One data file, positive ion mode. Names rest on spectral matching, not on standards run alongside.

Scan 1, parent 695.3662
129.1023;18(C6H13N2O+) 165.0531;12 221.1293;25(C12H17N2O2+) 222.1124;351(C12H16NO3+)
223.1156;52 293.1868;181(C16H25N2O3+) 294.1880;35 457.2360;35
458.2417;15 474.2609;19(C25H36N3O6+) 513.3076;23 531.3176;31(C28H43N4O6+)
532.3239;19 693.3560;20 695.3667;1000(C37H51N4O9+ (precursor))
-> Likely formula C37H50N4O9 ([M+H]+, ion C37H51N4O9+). Class: Phenols. Estimated probability 0.99. Observed at 224 s.
Chance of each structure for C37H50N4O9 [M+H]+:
0.19 NCCCN(CCCCN(CCCNC(=O)CCc1ccc(O)c(O)c1)C(=O)CCc1ccc(O)c(O)c1)C(=O)CCc1ccc(O)c(O)c1
0.19 O=C(CCc1ccc(O)c(O)c1)NCCCNCCCCN(CCCNC(=O)CCc1ccc(O)c(O)c1)C(=O)CCc1ccc(O)c(O)c1 (in silico)
0.62 not listed

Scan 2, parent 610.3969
86.0968;46(C5H12N+) 120.0809;57(C8H10N+) 127.0383;31 136.0755;56(C8H10NO+)
145.0508;37 255.2098;33 287.0561;51(C15H11O6+) 303.0508;192(C15H11O7+)
385.1848;131(C19H29O8+) 430.3307;144(C27H44NO3+) 431.3333;48 435.2798;35
436.2714;30 590.3696;114 591.3710;69 592.3853;1000(C33H54NO8+)
593.3899;369 594.3862;65 610.3950;35(C33H56NO9+ (precursor))
-> Likely formula C33H55NO9 ([M+H]+, ion C33H56NO9+). Class: Steroids and steroid derivatives. Estimated probability 0.92. Observed at 227 s.

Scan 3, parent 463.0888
287.0551;1000(C15H11O6+) 288.0589;162 303.0501;118(C15H11O7+)
-> Composition C21H19O12+; not identified further. Class: Flavonoids. Estimated probability 0.99. Observed at 228 s.
Chance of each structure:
0.10 O=C(O)C1OC(Oc2cc3c(O)cc(O)cc3[o+]c2-c2ccc(O)c(O)c2)C(O)C(O)C1O as [M]+
0.05 O=C(O)C1OC(Oc2cc(O)c3cc(O)c(-c4ccc(O)c(O)c4)[o+]c3c2)C(O)C(O)C1O as [M]+
0.04 Luteolin 7-glucuronide, O=C(O)C1OC(Oc2cc(O)c3c(=O)cc(-c4ccc(O)c(O)c4)oc3c2)C(O)C(O)C1O as [M+H]+
0.81 not listed

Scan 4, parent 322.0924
85.0296;33 103.0546;120(C8H7+) 108.0461;47 118.0657;48(C8H8N+)
119.0485;112(C8H7O+) 120.0809;221(C8H10N+) 131.0486;83(C9H7O+) 132.0572;47
144.0799;193(C10H10N+) 146.0601;435(C9H8NO+) 147.0619;48 174.0491;43
184.0749;292(C12H10NO+) 186.0900;52 196.0766;339(C13H10NO+) 197.0790;42
198.0546;79(C12H8NO2+) 212.0694;358 214.0859;149(C13H12NO2+) 216.0664;153(C12H10NO3+)
217.0977;67 230.0806;118(C13H12NO3+) 240.0655;1000(C14H10NO3+) 241.0690;150
258.0767;108(C14H12NO4+) 259.0830;53 268.0606;261(C15H10NO4+) 286.0701;35
-> Likely formula C15H15NO7 ([M+H]+, ion C15H16NO7+). Estimated probability 0.93. Observed at 229 s.
Chance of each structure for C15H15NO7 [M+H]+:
0.14 O=C(O)CC1(O)CC(=O)N(C(Cc2ccccc2)C(=O)O)C1=O
0.06 O=C(O)C=C(CC(=O)NC(Cc1ccccc1)C(=O)O)C(=O)O (in silico)
0.80 not listed

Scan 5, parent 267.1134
81.0451;21(C4H5N2+) 124.0384;61(C6H6NO2+) 124.0869;29 125.0714;24(C6H9N2O+)
144.0808;241(C10H10N+) 145.0844;29 150.0548;142(C8H8NO2+) 167.0727;19
168.0797;26 169.0753;55(C11H9N2+) 180.0818;28 182.0833;20
193.0771;23 194.0971;36(C14H12N+) 204.0801;32(C15H10N+) 206.0832;61(C14H10N2+•)
207.0921;67(C14H11N2+) 208.0985;57 209.1065;50(C14H13N2+) 220.0970;25
221.1074;105(C15H13N2+) 222.0949;25 234.0802;33 235.0866;51(C15H11N2O+)
249.1032;155(C16H13N2O+) 250.1036;30 252.0893;49(C15H12N2O2+•) 267.1132;1000(C16H15N2O2+ (precursor))
-> Likely formula C16H14N2O2 ([M+H]+, ion C16H15N2O2+). Estimated probability 0.76. Observed at 232 s.
Chance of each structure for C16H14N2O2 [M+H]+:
0.13 OCc1ccc(C2=NCCc3c2[nH]c2ccccc32)o1 (in silico)
0.87 not listed

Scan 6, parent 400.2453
95.0606;177(C5H7N2+) 112.0871;279(C5H10N3+) 220.1815;70(C13H22N3+) 238.1919;1000(C13H24N3O+)
239.1947;132 400.2457;65(C19H34N3O6+ (precursor))
-> Likely formula C19H33N3O6 ([M+H]+, ion C19H34N3O6+). Estimated probability 0.93. Observed at 234 s.
Chance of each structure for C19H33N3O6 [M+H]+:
0.18 CCCCCCCC(=O)NCCc1cncn1C1OC(CO)C(O)C(O)C1O (in silico)
0.82 not listed

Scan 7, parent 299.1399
121.0283;55(C7H5O2+) 167.0608;123(C11H7N2+) 168.0662;40 169.0762;57(C11H9N2+)
185.0712;291(C11H9N2O+) 186.0748;64 193.0756;47(C13H9N2+) 206.0835;44
207.0935;68 211.0857;355(C13H11N2O+) 212.0904;52 221.1098;38
223.0873;914(C14H11N2O+) 224.0891;110 249.1033;208 267.1134;1000(C16H15N2O2+)
268.1173;168
-> Likely formula C17H18N2O3 ([M+H]+, ion C17H19N2O3+). Class: Harmala alkaloids. Estimated probability 0.95. Observed at 237 s.

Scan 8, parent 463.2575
70.0668;145 86.0974;108(C5H12N+) 110.0695;59 120.0807;806(C8H10N+)
123.0490;63 125.0707;63(C6H9N2O+) 126.0501;53 127.0419;55
129.1030;97(C6H13N2O+) 130.0579;79 136.0744;73 157.1007;60(C12H13+)
159.0777;84 166.0612;58(C7H8N3O2+) 173.1302;92 207.1138;240(C11H15N2O2+)
217.1336;1000(C13H17N2O+) 218.1363;206 219.1356;223 235.1097;244(C15H13N3+•)
245.1298;333 287.0551;314 288.0571;82 303.0523;98
332.1645;93(C22H22NO2+) 350.0992;57 414.3344;141 447.1152;54
-> Likely formula C23H34N4O6 ([M+H]+, ion C23H35N4O6+). Class: Polypeptides. Estimated probability 0.95. Observed at 238 s.
Chance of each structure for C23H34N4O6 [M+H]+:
0.08 CCC(C)C(NC(=O)C(CO)NC(=O)C(Cc1ccccc1)NC(=O)C1CCCN1)C(=O)O (in silico)
0.06 CC(C)CC(NC(=O)C(CO)NC(=O)C(Cc1ccccc1)NC(=O)C1CCCN1)C(=O)O (in silico)
0.86 not listed

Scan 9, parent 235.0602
91.0540;106(C7H7+) 105.0718;38 107.0841;58 115.0533;34
129.0676;38 131.0504;73 135.0444;66(C8H7O2+) 147.0430;79
150.0302;36 151.0392;60(C8H7O3+) 158.0697;37 161.0566;36
164.0468;645(C9H8O3+•) 165.0471;46 175.0395;870(C10H7O3+) 176.0468;1000(C10H8O3+•)
177.0536;459 178.0586;37 179.0708;145(C10H11O3+) 204.0424;321(C11H8O4+•)
205.0467;37 206.0630;43 207.0667;465 208.0731;36
235.0600;111(C12H11O5+ (precursor))
-> Composition C12H11O5+; not identified further. Estimated probability 0.99. Observed at 256 s.
Chance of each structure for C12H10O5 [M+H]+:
0.11 COCc1cc(=O)oc2cc3c(cc12)OCO3 (in silico)
0.89 not listed

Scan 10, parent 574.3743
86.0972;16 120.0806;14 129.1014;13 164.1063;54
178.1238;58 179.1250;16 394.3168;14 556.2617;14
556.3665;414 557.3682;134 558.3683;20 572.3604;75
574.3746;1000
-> Not annotated. Observed at 258 s.

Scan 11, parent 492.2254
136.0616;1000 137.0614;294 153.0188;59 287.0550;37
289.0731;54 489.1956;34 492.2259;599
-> Unassigned. Observed at 258 s.

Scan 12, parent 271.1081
130.0672;46 144.0806;79(C10H10N+) 146.0597;60(C9H8NO+) 158.0582;50
168.0811;38 169.0772;123 170.0641;33 170.0822;52
180.0813;120(C13H10N+) 181.0796;61 182.0626;37 182.0837;57
183.0935;51 197.1075;116(C13H13N2+) 208.0748;39 223.0867;128(C14H11N2O+)
225.1025;1000(C14H13N2O+) 226.1049;148
-> Likely formula C15H14N2O3 ([M+H]+, ion C15H15N2O3+). Class: Indoles and derivatives. Estimated probability 0.99. Observed at 263 s.
Chance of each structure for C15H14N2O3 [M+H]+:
0.33 Cuscutamine, O=C(O)C1Cc2c([nH]c3ccccc23)C2CCC(=O)N12
0.06 O=C(O)C1c2[nH]c3ccccc3c2C2CCCN1C2=O
0.61 not listed

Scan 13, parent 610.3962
429.3250;46 430.3326;184(C27H44NO3+) 431.3357;57 592.3860;1000(C33H54NO8+)
593.3893;366 594.3921;73
-> Likely formula C33H55NO9 ([M+H]+, ion C33H56NO9+). Class: Steroids and steroid derivatives. Estimated probability 0.97. Observed at 269 s.

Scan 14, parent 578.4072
114.0911;12(C6H12NO+) 124.1113;6(C8H14N+) 147.1167;13(C11H15+) 159.1171;6(C12H15+)
161.1327;31(C12H17+) 255.2111;112(C19H27+) 256.2155;23 273.2223;17(C19H29O+)
435.2747;36(C25H39O6+) 436.2789;9 560.3967;58(C33H54NO6+) 561.3987;27
562.4027;6 578.4067;1000(C33H56NO7+ (precursor))
-> Composition C33H56NO7+; not identified further. Class: Steroids and steroid derivatives. Estimated probability 1.00. Observed at 271 s.

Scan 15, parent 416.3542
95.0840;10 107.0858;7(C8H11+) 109.1024;11 114.0918;16(C6H12NO+)
119.0883;7 124.1120;7(C8H14N+) 125.0957;6 126.1278;16(C8H16N+)
133.1010;8 135.1165;7(C10H15+) 145.1018;13(C11H13+) 147.1163;24(C11H15+)
149.1324;6 151.1131;12 159.1166;19(C12H15+) 161.1331;137(C12H17+)
162.1368;24 163.1127;11 173.1328;11 215.1822;10
255.2110;128(C19H27+) 256.2117;21 273.2222;194(C19H29O+) 274.2235;28
398.3424;154(C27H44NO+) 399.3463;41 400.3437;10 416.3539;1000(C27H46NO2+ (precursor))
-> Tentative: Tomatidine (C27H45NO2, [M+H]+), CC1CCC2(NC1)OC1CC3C4CCC5CC(O)CCC5(C)C4CCC3(C)C1C2C, or a close isomer. Compound class: Lipids and lipid-like molecules / Steroids and steroid derivatives. Observed at 272 s.

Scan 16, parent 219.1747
91.0550;106(C7H7+) 93.0683;56 98.9773;75 103.0536;55(C8H7+)
105.0671;107 107.0853;200(C8H11+) 115.0552;169(C9H7+) 116.9847;54
117.0698;125(C9H9+) 119.0854;133(C9H11+) 121.0639;649(C8H9O+) 122.0684;53
129.0685;84 131.0861;70(C10H11+) 135.0796;1000(C9H11O+) 135.1102;69
136.0837;72 137.0566;57 145.1037;94 147.1184;96
157.0681;76 175.0775;53 185.0956;67
-> Composition C15H23O+; not identified further. Estimated probability 0.99. Observed at 275 s.

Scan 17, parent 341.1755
91.0545;44(C7H7+) 103.0550;68(C8H7+) 110.0725;39 122.0370;39
123.0392;52 131.0493;256(C9H7O+) 132.0553;36 137.0592;1000(C8H9O2+)
138.0637;70 143.0849;42(C11H11+) 145.0648;175(C10H9O+) 151.0744;138(C9H11O2+)
154.1271;43 157.0617;60 159.0796;56(C11H11O+) 161.0606;45(C10H9O2+)
163.0753;648(C10H11O2+) 164.0789;60 176.0863;46 177.0909;188(C11H13O2+)
178.0931;37 185.0961;117(C13H13O+) 189.0893;94 191.1073;56(C12H15O2+)
217.1240;104 259.1658;55 339.1793;49 341.1729;56(C21H25O4+ (precursor))
-> Composition C21H25O4+; not identified further. Estimated probability 1.00. Observed at 276 s.
Chance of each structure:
0.13 COc1cc(CCC=CC(O)CCc2ccc(O)c(OC)c2)ccc1O as [M+H-H2O]+
0.08 Octahydrocurcumin, COc1cc(CCC(O)CC(O)CCc2ccc(O)c(OC)c2)ccc1O as [M+H-2H2O]+
0.03 COc1cc(C=CCCCC=Cc2ccc(O)c(OC)c2)ccc1O as [M+H]+
0.76 not listed

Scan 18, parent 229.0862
81.0342;162(C5H5O+) 103.0532;39 105.0437;31 115.0541;176(C9H7+)
128.0623;141(C10H8+•) 129.0690;179(C10H9+) 131.0491;42(C9H7O+) 141.0689;126(C11H9+)
152.0619;118(C12H8+•) 153.0695;432(C12H9+) 154.0763;240 155.0616;159
155.0849;513(C12H11+) 156.0898;38 165.0699;275(C13H9+) 166.0748;35
168.0564;65 183.0809;1000(C13H11O+) 184.0847;108 211.0769;59
-> Likely formula C14H12O3 ([M+H]+, ion C14H13O3+). Estimated probability 0.97. Observed at 283 s.

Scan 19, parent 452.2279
131.0496;62(C9H7O+) 137.0598;1000(C8H9O2+) 138.0631;96 147.0442;76(C9H7O2+)
151.0751;41(C9H11O2+) 153.0544;731(C8H9O3+) 154.0583;72 163.0756;249(C10H11O2+)
164.0779;31 167.0695;43(C9H11O3+) 175.0739;37 177.0904;47(C11H13O2+)
179.0700;722(C10H11O3+) 180.0761;63 185.0974;44 193.0860;175(C11H13O3+)
207.1048;52 217.1217;165(C14H17O2+) 218.1279;36 233.1182;73(C14H17O3+)
357.1706;165(C21H25O5+) 431.3347;41 450.2110;38
-> Likely formula C23H30O8 ([M+NH4]+, ion C23H34NO8+). Class: Diarylheptanoids. Estimated probability 1.00. Observed at 297 s.

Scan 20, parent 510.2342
137.0618;153 147.0453;100 151.0411;63 153.0553;748(C8H9O3+)
177.0515;58 179.0709;1000(C10H11O3+) 180.0717;150 191.0746;65
193.0849;214(C11H13O3+) 201.0908;104(C13H13O2+) 207.1000;50 233.1164;101(C14H17O3+)
236.0799;72 295.2291;72 373.1662;199(C24H23NO3+•) 374.1680;82
-> Likely formula C25H32O10 ([M+NH4]+, ion C25H36NO10+). Class: Diarylheptanoids. Estimated probability 0.99. Observed at 306 s.
Chance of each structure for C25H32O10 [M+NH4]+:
0.07 COc1cc(CCC(CC(CCc2cc(O)c(O)c(OC)c2)OC(C)=O)OC(C)=O)cc(O)c1O (in silico)
0.06 COc1cc(CCC(CC(CCc2ccc(O)c(OC)c2O)OC(C)=O)OC(C)=O)cc(O)c1O
0.87 not listed

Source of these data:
Source given for the study: food metagenome
Instrument: maXis
Sample: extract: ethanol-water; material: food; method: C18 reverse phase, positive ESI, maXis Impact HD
Data set: GFOP - Food - Plate1-26;28
Keywords: Food, Global FoodOmics, GFOP, Beverage
MassIVE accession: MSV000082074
